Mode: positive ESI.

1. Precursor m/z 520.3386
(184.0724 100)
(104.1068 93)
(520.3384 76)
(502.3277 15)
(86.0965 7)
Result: lysophosphatidylcholine; LPC 18:2; C26H50NO7P; [M+H]+.
Peak assignments: 86.0965 = C5H12N+ | 104.1068 = C5H14NO+ | 184.0724 = C5H15NO4P+ | 502.3277 = C26H49NO6P+ | 520.3384 = precursor

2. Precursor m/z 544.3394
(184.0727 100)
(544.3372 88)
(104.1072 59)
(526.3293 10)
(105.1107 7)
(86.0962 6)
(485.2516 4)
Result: Lipid: LPC 20:4 (C28H50NO7P, [M+H]+).
Peak assignments: 86.0962 = C5H12N+ | 104.1072 = C5H14NO+ | 184.0727 = C5H15NO4P+ | 526.3293 = C28H49NO6P+ | 544.3372 = precursor

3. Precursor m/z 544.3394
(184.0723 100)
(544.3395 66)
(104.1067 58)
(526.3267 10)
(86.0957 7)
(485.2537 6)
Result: lysophosphatidylcholine; LPC 20:4; C28H50NO7P; [M+H]+.
Peak assignments: 86.0957 = C5H12N+ | 104.1067 = C5H14NO+ | 184.0723 = C5H15NO4P+ | 526.3267 = C28H49NO6P+ | 544.3395 = precursor

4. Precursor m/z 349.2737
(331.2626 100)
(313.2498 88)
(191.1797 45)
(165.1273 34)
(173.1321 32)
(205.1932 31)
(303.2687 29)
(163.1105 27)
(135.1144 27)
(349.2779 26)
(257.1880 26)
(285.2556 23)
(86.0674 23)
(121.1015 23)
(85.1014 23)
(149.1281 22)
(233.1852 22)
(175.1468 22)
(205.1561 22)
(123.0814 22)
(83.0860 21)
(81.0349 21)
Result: The ion is C22H37O3+.
Peak assignments: 83.0860 = C6H11+ | 85.1014 = C6H13+ | 121.1015 = C9H13+ | 163.1105 = C11H15O+ | 165.1273 = C11H17O+ | 173.1321 = C13H17+ | 175.1468 = C13H19+ | 191.1797 = C14H23+ | 285.2556 = C21H33+ | 303.2687 = C21H35O+ | 331.2626 = C22H35O2+

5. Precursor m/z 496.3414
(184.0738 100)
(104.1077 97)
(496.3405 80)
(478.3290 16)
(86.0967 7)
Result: [M+H]+ of LPC 16:0, C24H50NO7P (rule-based lipid annotation).
Peak assignments: 86.0967 = C5H12N+ | 104.1077 = C5H14NO+ | 184.0738 = C5H15NO4P+ | 478.3290 = C24H49NO6P+ | 496.3405 = precursor

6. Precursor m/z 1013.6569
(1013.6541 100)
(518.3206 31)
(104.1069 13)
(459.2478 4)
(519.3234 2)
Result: The ion is C48H100N2NaO14P2+. Class: Glycerophospholipids.
Peak assignments: 104.1069 = C5H14NO+ | 1013.6541 = precursor

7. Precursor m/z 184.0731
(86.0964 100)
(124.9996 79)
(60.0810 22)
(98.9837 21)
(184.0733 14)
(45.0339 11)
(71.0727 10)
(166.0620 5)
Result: The ion is C5H15NO4P+.
Peak assignments: 45.0339 = C2H5O+ | 60.0810 = C3H10N+ | 86.0964 = C5H12N+ | 98.9837 = H4O4P+ | 124.9996 = C2H6O4P+ | 166.0620 = C5H13NO3P+ | 184.0733 = precursor

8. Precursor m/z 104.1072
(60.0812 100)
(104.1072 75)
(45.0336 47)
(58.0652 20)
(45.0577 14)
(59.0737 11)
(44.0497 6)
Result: C5H14NO, seen as [M]+. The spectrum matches Choline, C[N+](C)(C)CCO (MSI level 2). (Organic nitrogen compounds > Organonitrogen compounds) May be an in-source fragment of scan 5.
Peak assignments: 44.0497 = C2H6N+ | 45.0336 = C2H5O+ | 58.0652 = C3H8N+ dimethyliminium | 60.0812 = C3H10N+ protonated trimethylamine | 104.1072 = precursor

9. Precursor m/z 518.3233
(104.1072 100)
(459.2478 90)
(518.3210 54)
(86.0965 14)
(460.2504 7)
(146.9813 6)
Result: [M+Na]+ of LPC 16:0, C24H50NO7P; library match, given at the level the spectrum supports. Branching and the place of the chain on the backbone are not determined. (lysophosphatidylcholine) May be an in-source fragment of scan 6.
Peak assignments: 86.0965 = C5H12N+ | 104.1072 = C5H14NO+ | 146.9813 = C2H5NaO4P+ | 459.2478 = C21H41NaO7P+ | 518.3210 = precursor

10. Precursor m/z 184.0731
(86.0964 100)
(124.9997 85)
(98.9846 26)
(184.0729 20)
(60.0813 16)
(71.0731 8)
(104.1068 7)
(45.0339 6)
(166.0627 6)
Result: The ion is C5H15NO4P+.
Peak assignments: 45.0339 = C2H5O+ | 60.0813 = C3H10N+ | 86.0964 = C5H12N+ | 98.9846 = H4O4P+ | 104.1068 = C5H14NO+ | 124.9997 = C2H6O4P+ | 166.0627 = C5H13NO3P+ | 184.0729 = precursor

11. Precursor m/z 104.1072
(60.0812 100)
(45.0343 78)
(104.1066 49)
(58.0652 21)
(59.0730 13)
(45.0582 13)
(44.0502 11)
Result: [M]+ of Choline (C5H14NO); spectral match. C[N+](C)(C)CCO. Class: Organonitrogen compounds. May be an in-source fragment of scan 9.
Peak assignments: 44.0502 = C2H6N+ | 45.0343 = C2H5O+ | 58.0652 = C3H8N+ dimethyliminium | 60.0812 = C3H10N+ protonated trimethylamine | 104.1066 = precursor

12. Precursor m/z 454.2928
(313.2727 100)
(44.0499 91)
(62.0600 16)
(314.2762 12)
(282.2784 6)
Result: Fragments are those of a lysophosphatidylethanolamine. Mass fits LPE 16:0, C21H44NO7P, as [M+H]+. The spectrum gives chain length, not branching or attachment site.
Peak assignments: 44.0499 = C2H6N+ | 62.0600 = C2H8NO+ | 282.2784 = C18H36NO+ | 313.2727 = C19H37O3+

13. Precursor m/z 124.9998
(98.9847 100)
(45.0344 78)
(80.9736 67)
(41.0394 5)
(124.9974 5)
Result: The ion is C2H6O4P+. Possibly formed in the source.
Peak assignments: 80.9736 = H2O3P+ | 98.9847 = H4O4P+

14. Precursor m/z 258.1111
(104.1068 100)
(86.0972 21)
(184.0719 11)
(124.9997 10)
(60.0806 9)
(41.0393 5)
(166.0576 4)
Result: Putatively Glycero-3-phosphocholine (C8H21NO6P, [M]+): C[N+](C)(C)CCOP(=O)(O)OCC(O)CO Isomers are not excluded. Belongs to Glycerophospholipids.
Peak assignments: 60.0806 = C3H10N+ | 86.0972 = C5H12N+ | 104.1068 = C5H14NO+ | 124.9997 = C2H6O4P+ | 184.0719 = C5H15NO4P+

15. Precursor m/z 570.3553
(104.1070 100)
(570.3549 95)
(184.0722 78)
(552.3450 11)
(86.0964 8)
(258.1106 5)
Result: Lipid: LPC 22:5 (C30H52NO7P, [M+H]+). The chain is known only by its carbons and double bonds.
Peak assignments: 86.0964 = C5H12N+ | 104.1070 = C5H14NO+ | 184.0722 = C5H15NO4P+ | 552.3450 = C30H51NO6P+ | 570.3549 = precursor

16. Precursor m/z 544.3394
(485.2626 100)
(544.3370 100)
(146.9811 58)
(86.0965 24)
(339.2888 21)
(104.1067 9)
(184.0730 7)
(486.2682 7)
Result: Likely formula C26H52NO7P ([M+Na]+, ion C26H52NNaO7P+). Class: Glycerophospholipids.
Peak assignments: 86.0965 = C5H12N+ | 104.1067 = C5H14NO+ | 146.9811 = C2H5NaO4P+ | 339.2888 = C21H39O3+ | 485.2626 = C23H43NaO7P+ | 544.3370 = precursor

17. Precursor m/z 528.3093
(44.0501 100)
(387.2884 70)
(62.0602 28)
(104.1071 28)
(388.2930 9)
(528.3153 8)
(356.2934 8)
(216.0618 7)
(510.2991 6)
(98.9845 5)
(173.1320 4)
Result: Lipid: LPE 22:5 (C27H46NO7P, [M+H]+). The chain is known only by its carbons and double bonds.
Peak assignments: 44.0501 = C2H6N+ | 62.0602 = C2H8NO+ | 98.9845 = H4O4P+ | 173.1320 = C13H17+ | 216.0618 = C5H15NO6P+ | 356.2934 = C24H38NO+ | 387.2884 = C25H39O3+ | 510.2991 = C27H45NO6P+

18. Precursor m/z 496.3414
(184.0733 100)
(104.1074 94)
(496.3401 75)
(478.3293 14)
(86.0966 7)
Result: Level 3: LPC 16:0 | C24H50NO7P | [M+H]+.
Peak assignments: 86.0966 = C5H12N+ | 104.1074 = C5H14NO+ | 184.0733 = C5H15NO4P+ | 478.3293 = C24H49NO6P+ | 496.3401 = precursor

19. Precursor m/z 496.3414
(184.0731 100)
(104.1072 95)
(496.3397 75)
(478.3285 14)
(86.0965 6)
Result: lysophosphatidylcholine; LPC 16:0; C24H50NO7P; [M+H]+. Branching and the place of the chain on the backbone are not determined.
Peak assignments: 86.0965 = C5H12N+ | 104.1072 = C5H14NO+ | 184.0731 = C5H15NO4P+ | 478.3285 = C24H49NO6P+ | 496.3397 = precursor

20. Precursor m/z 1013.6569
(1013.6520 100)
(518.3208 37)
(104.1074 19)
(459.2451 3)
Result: The ion is C48H100N2NaO14P2+. Class: Glycerophospholipids.
Peak assignments: 104.1074 = C5H14NO+ | 1013.6520 = precursor

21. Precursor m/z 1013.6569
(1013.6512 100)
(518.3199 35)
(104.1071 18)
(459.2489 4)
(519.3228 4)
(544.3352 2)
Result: The ion is C48H100N2NaO14P2+. Class: Glycerophospholipids.
Peak assignments: 104.1071 = C5H14NO+ | 518.3199 = C24H50NNaO7P+ | 1013.6512 = precursor

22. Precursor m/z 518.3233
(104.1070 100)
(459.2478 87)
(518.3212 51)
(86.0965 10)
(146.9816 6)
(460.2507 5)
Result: Lipid LPC 16:0 (C24H50NO7P, [M+Na]+), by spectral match. Belongs to lysophosphatidylcholine. Possibly an in-source product of scan 20.
Peak assignments: 86.0965 = C5H12N+ | 104.1070 = C5H14NO+ | 146.9816 = C2H5NaO4P+ | 459.2478 = C21H41NaO7P+ | 518.3212 = precursor

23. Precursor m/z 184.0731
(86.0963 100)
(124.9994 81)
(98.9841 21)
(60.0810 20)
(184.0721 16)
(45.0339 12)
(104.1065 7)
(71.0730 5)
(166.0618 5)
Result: The ion is C5H15NO4P+.
Peak assignments: 45.0339 = C2H5O+ | 60.0810 = C3H10N+ | 86.0963 = C5H12N+ | 98.9841 = H4O4P+ | 104.1065 = C5H14NO+ | 124.9994 = C2H6O4P+ | 166.0618 = C5H13NO3P+ | 184.0721 = precursor

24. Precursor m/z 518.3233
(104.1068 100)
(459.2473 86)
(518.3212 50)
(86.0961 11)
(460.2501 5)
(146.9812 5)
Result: Lipid LPC 16:0 (C24H50NO7P, [M+Na]+), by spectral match. The spectrum gives chain length, not branching or attachment site. Belongs to lysophosphatidylcholine. May be an in-source fragment of scan 21.
Peak assignments: 86.0961 = C5H12N+ | 104.1068 = C5H14NO+ | 146.9812 = C2H5NaO4P+ | 459.2473 = C21H41NaO7P+ | 518.3212 = precursor

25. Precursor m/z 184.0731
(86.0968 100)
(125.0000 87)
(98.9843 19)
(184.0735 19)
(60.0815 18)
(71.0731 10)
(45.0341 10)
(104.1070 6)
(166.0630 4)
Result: The ion is C5H15NO4P+.
Peak assignments: 45.0341 = C2H5O+ | 60.0815 = C3H10N+ | 86.0968 = C5H12N+ | 98.9843 = H4O4P+ | 104.1070 = C5H14NO+ | 125.0000 = C2H6O4P+ | 166.0630 = C5H13NO3P+ | 184.0735 = precursor

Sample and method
Sample origin: Homo sapiens
MS platform: 6545 Q-TOF LC/MS
Dataset: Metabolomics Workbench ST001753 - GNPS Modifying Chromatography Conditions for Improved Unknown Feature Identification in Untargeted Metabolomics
